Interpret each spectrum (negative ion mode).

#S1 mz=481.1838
low, below 10%:
59.013 136.076 215.119 [C13H15N2O-] 275.141 [C15H19N2O3-] 315.136 [C17H19N2O4-] 320.134 343.130 [C18H19N2O5-] 481.183 [C22H29N2O10- precursor]
mid, 10-30%:
227.119 [C14H15N2O-] 229.135 [C14H17N2O-] 301.120 [C16H17N2O4-] 361.141 [C18H21N2O6-]
high, 30-70%:
257.130 [C15H17N2O2-]
top, above 70% of base peak:
319.130 [C16H19N2O5-]
-> C22H29N2O10-; most likely C22H30N2O10 as [M-H]-. No structure assigned. Collision energy 27.5.

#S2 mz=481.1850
mid, 10-30%:
59.013 173.045 [C7H9O5-] 187.076 [C12H11O2-] 191.056 [C7H11O6-] 201.113 [C10H17O4-] 215.119 [C13H15N2O-] 229.135 [C14H17N2O-]
high, 30-70%:
209.118 [C12H17O3-] 227.118 257.130 [C15H17N2O2-] 275.093 [C15H15O5-] 301.120 [C16H17N2O4-]
top, above 70% of base peak:
319.131 [C16H19N2O5-] 481.184 [C22H29N2O10- precursor]
-> C22H29N2O10-; most likely C22H30N2O10 as [M-H]-. No structure assigned. Collision energy 27.5.

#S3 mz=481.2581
low, below 10%:
96.969 227.033 246.047 254.221
mid, 10-30%:
171.006 [C3H8O6P-]
high, 30-70%:
78.958 152.995 [C3H6O5P-] 253.218 [C16H29O2-] 481.258 [C22H42O9P- precursor]
top, above 70% of base peak:
245.043 [C6H14O8P-]
-> [M-H]- of LPG 16:1, C22H43O9P (rule-based lipid annotation). Collision energy 27.5.

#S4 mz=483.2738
low, below 10%:
78.958 171.006 227.033 245.044
mid, 10-30%:
152.995 [C3H6O5P-] 256.237
high, 30-70%:
483.274 [C22H44O9P- precursor]
top, above 70% of base peak:
255.233 [C16H31O2-]
-> [M-H]- of LPG 16:0, C22H45O9P (rule-based lipid annotation). The spectrum gives chain length, not branching or attachment site. Collision energy 27.5.

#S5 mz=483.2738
low, below 10%:
96.969 171.006 227.033 [C6H12O7P-] 245.044 256.237
mid, 10-30%:
78.958 152.995 [C3H6O5P-]
high, 30-70%:
483.274 [C22H44O9P- precursor]
top, above 70% of base peak:
255.233 [C16H31O2-]
-> [M-H]- of LPG 16:0, C22H45O9P (rule-based lipid annotation). The spectrum gives chain length, not branching or attachment site. Collision energy 27.5.

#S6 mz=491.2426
low, below 10%:
59.013 69.960 120.969 138.979 195.006 [C5H8O6P-] 213.017 [C5H10O7P-] 278.221 474.236
mid, 10-30%:
78.958 152.995 [C3H6O5P-] 491.241 [C23H40O9P- precursor]
high, 30-70%:
473.232 [C23H38O8P- loss of H2O]
top, above 70% of base peak:
277.218 [C18H29O2-]
-> C23H40O9P-; most likely C23H41O9P as [M-H]-. No structure assigned. Collision energy 27.5.

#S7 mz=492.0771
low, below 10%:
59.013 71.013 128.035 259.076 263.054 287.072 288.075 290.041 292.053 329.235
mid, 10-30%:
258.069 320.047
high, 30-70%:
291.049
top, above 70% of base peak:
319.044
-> Unknown. Collision energy 27.5.

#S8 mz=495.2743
low, below 10%:
70.970 96.969 227.033 [C6H12O7P-] 246.047 268.237
mid, 10-30%:
171.006 [C3H8O6P-]
high, 30-70%:
78.958 152.995 [C3H6O5P-] 267.233 [C17H31O2-] 495.274 [C23H44O9P- precursor]
top, above 70% of base peak:
245.044 [C6H14O8P-]
-> LPG 17:1, C23H45O9P, [M-H]-; lysophosphatidylglycerol by its class-specific fragments. Collision energy 27.5.

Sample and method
Species named by the depositors: Musa balbisiana
Acquired on: Q Exactive
Study: Reference metabolome of Musa balbisiana, several tissues, redundant spectra removed
